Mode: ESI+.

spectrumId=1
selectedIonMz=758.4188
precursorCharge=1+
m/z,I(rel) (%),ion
171.1134,58,C8H15N2O2+
172.0717,63,C6H10N3O3+
205.0972,56,C11H13N2O2+
271.1401,63,
285.1563,100,
424.2208,58,
509.3095,62,
537.3029,93,C25H41N6O7+
554.3306,56,
758.4202,66,precursor
END
C36H56N9O9+; most likely C36H55N9O9 as [M+H]+. No structure assigned. Class: Polypeptides. Estimated probability 0.95. RT = 4.4 min

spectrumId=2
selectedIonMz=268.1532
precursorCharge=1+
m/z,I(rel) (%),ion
84.0793,5,
103.0537,6,
105.0695,100,C8H9+
120.0802,12,
134.0950,18,
176.1082,6,
178.0868,12,
232.1331,7,C14H18NO2+ (loss of 2 H2O)
250.1428,50,C14H20NO3+ (loss of H2O)
251.1468,7,
END
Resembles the [M+H]+ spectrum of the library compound (OCC(O)C(O)C(O)CNCCc1ccccc1, m/z 256.1543); the precursor differs by +C. Likely C14H21NO4, observed as [M+H]+. The scaffold is a hypothesis. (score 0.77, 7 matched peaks). RT = 3.3 min

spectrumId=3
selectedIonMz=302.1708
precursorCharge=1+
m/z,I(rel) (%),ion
84.0811,16,C5H10N+
86.0598,27,C4H8NO+
86.0968,68,C5H12N+
110.0700,15,
114.0913,10,C6H12NO+
129.1012,19,C6H13N2O+
132.0654,100,C5H10NO3+
143.1173,58,C7H15N2O+
144.0813,46,C10H10N+
159.1125,30,C7H15N2O2+
END
C13H24N3O5+; most likely C13H23N3O5 as [M+H]+. No structure assigned. Class: Carboxylic acids and derivatives. Estimated probability 0.97. RT = 3.0 min.
Chance of each structure for C13H23N3O5 [M+H]+: 9% CC(C)CC(NC(=O)CN)C(=O)N1CC(O)CC1C(=O)O; 4% CCC(C)C(NC(=O)CN)C(=O)N1CC(O)CC1C(=O)O (in silico); 87% not listed

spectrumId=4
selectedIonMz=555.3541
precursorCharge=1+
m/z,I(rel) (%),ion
355.2675,9,
357.2794,100,C24H37O2+
358.2818,26,
395.2268,18,C18H35O9+
413.2376,23,
414.2413,10,
431.2488,9,
447.2435,11,
465.2506,10,
511.2059,10,
END
C30H51O9+; most likely C30H50O9 as [M+H]+. No structure assigned. Estimated probability 0.94. RT = 5.6 min.
Chance of each structure for C30H50O9 [M+H]+: 24% CC(CCC(=O)O)C1CCC2C3CCC4CC(OC5OC(CO)C(O)C(O)C5O)CCC4(C)C3CC(O)C12C; 16% chenodeoxycholic acid-3-O-glucoside, CC(CCC(=O)O)C1CCC2C3C(O)CC4CC(OC5OC(CO)C(O)C(O)C5O)CCC4(C)C3CCC12C; 10% CC(CCC(=O)O)C1CCC2C3CC(OC4OC(CO)C(O)C(O)C4O)C4CC(O)CCC4(C)C3CCC12C; 50% not listed

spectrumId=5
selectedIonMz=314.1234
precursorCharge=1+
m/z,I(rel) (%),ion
107.0499,19,C7H7O+
114.0542,15,C5H8NO2+
123.0442,44,C7H7O2+
136.0751,26,C8H10NO+
146.0612,14,
148.0760,48,C9H10NO+
160.0766,18,C10H10NO+
165.0538,47,C9H9O3+
250.1059,100,
278.1024,39,C14H16NO5+ (loss of 2 H2O)
END
C14H20NO7+; most likely C14H19NO7 as [M+H]+. No structure assigned. Class: Carboxylic acids and derivatives. Estimated probability 0.95. RT = 0.8 min.
Chance of each structure for C14H19NO7 [M+H]+: 14% O=C(O)C(Cc1ccc(O)cc1)NCC1(O)OCC(O)C1O (in silico); 7% O=C(O)C(Cc1ccc(O)cc1)NCC(=O)C(O)C(O)CO (in silico); 79% not listed

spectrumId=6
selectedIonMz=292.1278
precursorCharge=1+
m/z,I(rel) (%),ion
84.0808,13,C5H10N+
86.0969,15,C5H12N+
120.0805,31,C8H10N+
129.1020,14,C6H13N2O+
132.0803,13,C9H10N+
136.0750,54,C8H10NO+
144.0802,53,C10H10N+
146.0590,54,
159.0913,15,C10H11N2+
188.0702,100,C11H10NO2+
END
Ion formula C14H18N3O4+; adduct and structure open. Class: Carboxylic acids and derivatives. Estimated probability 0.99. RT = 3.2 min.
Chance of each structure for C14H17N3O4 [M+H]+: 30% NC(CO)C(=O)NC(Cc1c[nH]c2ccccc12)C(=O)O; 3% Trp-Ser, NC(Cc1c[nH]c2ccccc12)C(=O)NC(CO)C(=O)O; 67% not listed

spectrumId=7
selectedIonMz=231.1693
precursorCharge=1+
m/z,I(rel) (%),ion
70.0653,39,C4H8N+
72.0810,100,C4H10N+
73.0843,3,
84.0811,5,C5H10N+
86.0963,52,C5H12N+
116.0702,89,C5H10NO2+
117.0729,5,
132.1012,7,C6H14NO2+ (loss of C5H9NO)
144.0798,9,
168.0794,7,
END
C11H23N2O3+; most likely C11H22N2O3 as [M+H]+. No structure assigned. Class: Carboxylic acids and derivatives. Estimated probability 0.98. RT = 3.1 min

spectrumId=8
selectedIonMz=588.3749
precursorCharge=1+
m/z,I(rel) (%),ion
215.1383,5,C10H19N2O3+
233.1640,2,
343.1654,100,C19H23N2O4+
344.1691,15,
466.2321,8,
467.2419,6,
468.2474,2,
END
C31H50N5O6+; most likely C31H49N5O6 as [M+H]+. No structure assigned. Class: Polypeptides. Estimated probability 0.93. RT = 4.6 min.
Chance of each structure for C31H49N5O6 [M+H]+: 7% CCC(C)C(NC(=O)C(N)Cc1ccccc1)C(=O)NC(C(=O)N1CCCC1C(=O)NC(C(=O)O)C(C)C)C(C)CC (in silico); 5% CC(C)CC(NC(=O)C(N)Cc1ccccc1)C(=O)NC(CC(C)C)C(=O)N1CCCC1C(=O)NC(C(=O)O)C(C)C (in silico); 88% not listed

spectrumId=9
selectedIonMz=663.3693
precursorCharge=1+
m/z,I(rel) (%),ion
86.0957,13,C5H12N+
157.1345,13,C8H17N2O+
185.0941,8,
185.1282,34,C9H17N2O2+
201.1215,13,
279.1335,100,C14H19N2O4+
280.1371,18,
298.2126,8,C15H28N3O3+
366.1649,25,C17H24N3O6+
385.2465,16,
END
C32H51N6O9+; most likely C32H50N6O9 as [M+H]+. No structure assigned. Class: Polypeptides. Estimated probability 0.93. RT = 3.9 min

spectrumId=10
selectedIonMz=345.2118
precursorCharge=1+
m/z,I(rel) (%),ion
72.0815,25,C4H10N+
86.0964,50,C5H12N+
110.0710,33,C5H8N3+
120.0800,25,C8H10N+
127.0858,70,C6H11N2O+
132.1014,23,C6H14NO2+
141.1021,100,C7H13N2O+
152.0721,23,
169.0970,62,C8H13N2O2+
186.1230,83,C8H16N3O2+
END
C15H29N4O5+; most likely C15H28N4O5 as [M+H]+. No structure assigned. Estimated probability 0.97. RT = 3.3 min.
Chance of each structure for C15H28N4O5 [M+H]+: 19% Asn-Val-Leu, CC(C)CC(NC(=O)C(NC(=O)C(N)CC(N)=O)C(C)C)C(=O)O; 5% Asn-Val-Ile, CCC(C)C(NC(=O)C(NC(=O)C(N)CC(N)=O)C(C)C)C(=O)O; 76% not listed

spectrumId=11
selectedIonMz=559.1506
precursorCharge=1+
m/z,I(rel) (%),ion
137.0456,10,C5H5N4O+
152.0594,5,
159.0282,100,
160.0305,11,
166.0876,10,
291.0698,48,
292.0745,16,
306.0812,6,
391.0950,13,
392.1124,5,
END
Ion formula C20H24N8NaO10+; adduct and structure open. Class: Purine nucleosides. Estimated probability 0.99. RT = 1.1 min.
Chance of each structure for C10H12N4O5 [2M+Na]+: 30% Inosine, O=c1nc[nH]c2c1ncn2C1OC(CO)C(O)C1O; 70% not listed

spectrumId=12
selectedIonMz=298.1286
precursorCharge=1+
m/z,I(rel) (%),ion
87.0307,15,
91.0541,19,C7H7+
120.0812,52,C8H10N+
131.0553,19,
132.0806,19,C9H10N+
156.0829,14,
162.0911,22,C10H12NO+
216.1043,23,
234.1114,100,C13H16NO3+ (loss of CH2O2 + H2O)
262.1074,42,C14H16NO4+ (loss of 2 H2O)
END
C14H20NO6+; most likely C14H19NO6 as [M+H]+. No structure assigned. Class: Carboxylic acids and derivatives. Estimated probability 0.97. RT = 2.0 min.
Chance of each structure for C14H19NO6 [M+H]+: 28% O=C(O)C(Cc1ccccc1)NCC1(O)OCC(O)C1O; 5% O=CC(NC(Cc1ccccc1)C(=O)O)C(O)C(O)CO (in silico); 3% O=C(O)C(Cc1ccccc1)N=CC(O)C(O)C(O)CO (in silico); 64% not listed

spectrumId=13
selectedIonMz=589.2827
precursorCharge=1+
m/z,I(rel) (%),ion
86.0967,17,C5H12N+
141.1023,9,C7H13N2O+
155.1179,18,C8H15N2O+
183.1126,19,C9H15N2O2+
200.1390,100,C9H18N3O2+
201.1409,12,
228.1335,22,C10H18N3O3+
231.0611,11,C8H11N2O6+
326.1349,6,C14H20N3O6+
343.1600,6,
END
C24H41N6O11+; most likely C24H40N6O11 as [M+H]+. No structure assigned. Class: Carboxylic acids and derivatives. Estimated probability 0.99. RT = 3.6 min.
Chance of each structure for C24H40N6O11 [M+H]+: 6% CCC(C)C(NC(=O)C(N)CC(N)=O)C(=O)NC(CC(=O)O)C(=O)NC(CC(=O)O)C(=O)NC(CC(C)C)C(=O)O (in silico); 4% CC(C)CC(NC(=O)C(CC(=O)O)NC(=O)C(CC(=O)O)NC(=O)C(CC(C)C)NC(=O)C(N)CC(N)=O)C(=O)O (in silico); 90% not listed

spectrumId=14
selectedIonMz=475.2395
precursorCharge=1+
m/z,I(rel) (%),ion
86.0968,100,C5H12N+
132.1019,42,C6H14NO2+
183.1123,26,C9H15N2O2+
185.0551,38,C7H9N2O4+
201.1231,85,C9H17N2O3+
203.0657,46,C7H11N2O5+
229.1182,43,C10H17N2O4+
231.0604,43,C8H11N2O6+
247.1276,44,C10H19N2O5+
344.1435,28,
END
C20H35N4O9+; most likely C20H34N4O9 as [M+H]+. No structure assigned. Class: Polypeptides. Estimated probability 0.99. RT = 3.4 min

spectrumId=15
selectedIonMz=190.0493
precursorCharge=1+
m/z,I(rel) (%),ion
89.0388,7,C7H5+
116.0488,31,C8H6N+ (loss of C2H2O3)
117.0537,2,
144.0435,60,C9H6NO+ (loss of CH2O2)
145.0457,4,
146.0591,2,
162.0545,100,C9H8NO2+ (loss of CO)
163.0584,8,
END
Ion formula C10H8NO3+; adduct and structure open. This ion alone may not settle the call. Estimated probability 0.92. RT = 3.2 min

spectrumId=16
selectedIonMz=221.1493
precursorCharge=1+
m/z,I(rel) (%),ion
72.0812,50,C4H10N+
84.0809,12,C5H10N+
112.0752,7,C6H10NO+
114.0917,8,C6H12NO+
126.0904,23,C7H12NO+ (loss of C2H9NO3)
144.1012,9,C7H14NO2+ (loss of C2H7NO2)
150.0910,8,C9H12NO+ (loss of H9NO3)
168.1015,82,C9H14NO2+ (loss of 2 H2O + NH3)
186.1123,100,C9H16NO3+ (loss of H2O + NH3)
187.1145,8,
END
C9H21N2O4+; most likely C9H20N2O4 as [M+H]+. No structure assigned. Estimated probability 0.94. RT = 0.2 min.
Chance of each structure for C9H20N2O4 [M+H]+: 18% NCCCCNCC(=O)C(O)C(O)CO (in silico); 82% not listed

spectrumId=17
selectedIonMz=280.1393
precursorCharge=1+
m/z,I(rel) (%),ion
84.0807,20,C5H10N+
130.0865,10,C6H12NO2+
150.0906,20,C9H12NO+
161.0678,13,
196.0979,36,
198.1113,27,
216.1239,100,C10H18NO4+ (loss of CH2O2 + H2O)
217.1279,16,
244.1180,35,C11H18NO5+ (loss of 2 H2O)
262.1281,30,C11H20NO6+ (loss of H2O)
END
C11H22NO7+; most likely C11H21NO7 as [M+H]+. No structure assigned. Class: Carboxylic acids and derivatives. Estimated probability 0.97. RT = 0.4 min.
Chance of each structure for C11H21NO7 [M+H]+: 22% CC(C)C(NCC(=O)C(O)C(O)C(O)CO)C(=O)O; 20% N-(1-Deoxy-1-fructosyl)valine, CC(C)C(NCC1(O)OC(CO)C(O)C1O)C(=O)O; 19% N-(1-deoxy-fructopyranos-1-yl)-valine betaine, CC(C)C(NCC1(O)OCC(O)C(O)C1O)C(=O)O; 8% CC(C)C(NC(C=O)C(O)C(O)C(O)CO)C(=O)O; 31% not listed

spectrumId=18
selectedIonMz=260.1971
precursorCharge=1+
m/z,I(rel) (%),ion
84.0811,24,C5H10N+
85.0291,5,C4H5O2+
86.0966,100,C5H12N+
110.9753,4,
130.0502,4,C5H8NO3+
130.0860,4,C6H12NO2+
132.1018,75,C6H14NO2+
156.9804,6,
174.9938,5,
215.1389,5,C10H19N2O3+ (loss of C2H7N)
END
Ion formula C12H26N3O3+; adduct and structure open. Class: Carboxylic acids and derivatives. Estimated probability 0.96. RT = 0.5 min

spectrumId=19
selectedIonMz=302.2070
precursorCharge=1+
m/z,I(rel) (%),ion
86.0966,75,C5H12N+
87.1003,4,
124.0758,7,C7H10NO+
132.1026,10,C6H14NO2+
138.0915,4,C8H12NO+
143.1178,100,C7H15N2O+
144.1203,8,
171.1137,6,C8H15N2O2+
180.1018,26,
189.1246,4,
END
C14H28N3O4+; most likely C14H27N3O4 as [M+H]+. No structure assigned. Estimated probability 0.97. RT = 3.6 min.
Chance of each structure for C14H27N3O4 [M+H]+: 17% Gly-Ile-Ile, CCC(C)C(NC(=O)C(NC(=O)CN)C(C)CC)C(=O)O; 5% Gly-Leu-Ile, CCC(C)C(NC(=O)C(CC(C)C)NC(=O)CN)C(=O)O; 4% Gly-Ile-Leu, CCC(C)C(NC(=O)CN)C(=O)NC(CC(C)C)C(=O)O; 74% not listed

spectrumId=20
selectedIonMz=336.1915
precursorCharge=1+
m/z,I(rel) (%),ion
86.0967,3,
103.0541,2,
120.0806,100,C8H10N+
121.0837,10,
136.0620,2,
177.1020,26,C10H13N2O+
181.0494,2,
202.1227,4,C13H16NO+
END
C17H26N3O4+; most likely C17H25N3O4 as [M+H]+. No structure assigned. Estimated probability 0.97. RT = 3.8 min.
Chance of each structure for C17H25N3O4 [M+H]+: 20% Gly-Phe-Leu, CC(C)CC(NC(=O)C(Cc1ccccc1)NC(=O)CN)C(=O)O; 6% Gly-Phe-Ile, CCC(C)C(NC(=O)C(Cc1ccccc1)NC(=O)CN)C(=O)O; 3% Phe-Gly-Leu, CC(C)CC(NC(=O)CNC(=O)C(N)Cc1ccccc1)C(=O)O; 71% not listed

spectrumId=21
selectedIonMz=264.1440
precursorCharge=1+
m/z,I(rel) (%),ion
86.0973,8,C5H12N+
87.0316,10,
126.0545,7,C6H8NO2+
128.1069,14,C7H14NO+
131.0574,21,
182.1177,28,C10H16NO2+ (loss of CH6O4)
200.1284,100,C10H18NO3+ (loss of CH2O2 + H2O)
201.1316,11,
228.1225,20,C11H18NO4+ (loss of 2 H2O)
246.1338,9,C11H20NO5+ (loss of H2O)
END
C11H22NO6+; most likely C11H21NO6 as [M+H]+. No structure assigned. Class: Carboxylic acids and derivatives. Estimated probability 0.99. RT = 0.8 min.
Chance of each structure for C11H21NO6 [M+H]+: 19% CC(C)CC(NCC(=O)C(O)C(O)CO)C(=O)O; 16% CC(C)CC(NCC1(O)OCC(O)C1O)C(=O)O (in silico); 65% not listed

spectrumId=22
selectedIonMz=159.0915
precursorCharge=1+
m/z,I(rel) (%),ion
105.0704,12,C8H9+ (loss of C2H2N2)
115.0534,44,C9H7+ (loss of CH4N2)
117.0569,79,C8H7N+•
130.0658,100,C9H8N+ (loss of CH3N)
131.0693,10,
132.0810,73,C9H10N+ (loss of HCN)
140.0493,10,
142.0655,22,C10H8N+ (loss of NH3)
143.0717,12,
159.0916,14,precursor
END
C10H11N2+; most likely C10H10N2 as [M+H]+. No structure assigned. Class: Indoles and derivatives. Estimated probability 0.94. RT = 2.9 min.
Chance of each structure for C10H10N2 [M+H]+: 39% 1,2,3,4-tetrahydropyrrolo[2,3-b]indole, c1ccc2c3c([nH]c2c1)NCC3; 10% 3-(aziridin-2-yl)-1H-indole, c1ccc2c(C3CN3)c[nH]c2c1; 6% 2-(1H-indol-3-yl)ethanimine, N=CCc1c[nH]c2ccccc12; 45% not listed

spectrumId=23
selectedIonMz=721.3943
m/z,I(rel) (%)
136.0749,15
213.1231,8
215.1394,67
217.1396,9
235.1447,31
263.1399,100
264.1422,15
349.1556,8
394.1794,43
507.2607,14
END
No confident match or formula. RT = 4.4 min

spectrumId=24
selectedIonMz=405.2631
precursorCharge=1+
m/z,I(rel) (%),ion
147.1167,22,C11H15+
157.1007,26,C12H13+
159.1151,37,
209.1346,24,
227.1424,20,C16H19O+
305.2271,28,C23H29+
323.2363,47,C23H31O+ (loss of CH6O4)
351.2313,100,C24H31O2+ (loss of 3 H2O)
352.2332,22,
369.2413,43,C24H33O3+ (loss of 2 H2O)
END
Ion formula C24H37O5+; adduct and structure open. Class: Steroids and steroid derivatives. Estimated probability 1.00. RT = 5.1 min.
Chance of each structure for C24H36O5 [M+H]+: 21% 7beta-hydroxy-3,12-dioxo-5beta-cholan-24-oate, CC(CCC(=O)O)C1CCC2C3C(O)CC4CC(=O)CCC4(C)C3CC(=O)C12C; 4% 3a-7,12-diketo-cholanic-acid, CC(CCC(=O)O)C1CCC2C3C(=O)CC4CC(O)CCC4(C)C3CC(=O)C12C; 3% 3alpha,12alpha-Dihydroxy-6-oxo-5beta-chol-7-en-24-oic Acid, CC(CCC(=O)O)C1CCC2C3=CC(=O)C4CC(O)CCC4(C)C3CC(O)C21C; 72% not listed

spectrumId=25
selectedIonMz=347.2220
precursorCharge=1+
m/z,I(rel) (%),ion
93.0714,14,
105.0713,23,
119.0843,16,
137.0102,15,
147.1169,42,C11H15+
159.1165,19,C12H15+
175.1123,100,C12H15O+
199.1133,20,
329.2115,31,C21H29O3+ (loss of H2O)
347.2225,73,precursor
END
Ion formula C21H31O4+; adduct and structure open. Estimated probability 0.99. RT = 4.6 min

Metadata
Sample origin: Acinonyx jubatus
Acquired on: maXis
Health: healthy
Method: C18 positive ESI maXis
Material: feces
Data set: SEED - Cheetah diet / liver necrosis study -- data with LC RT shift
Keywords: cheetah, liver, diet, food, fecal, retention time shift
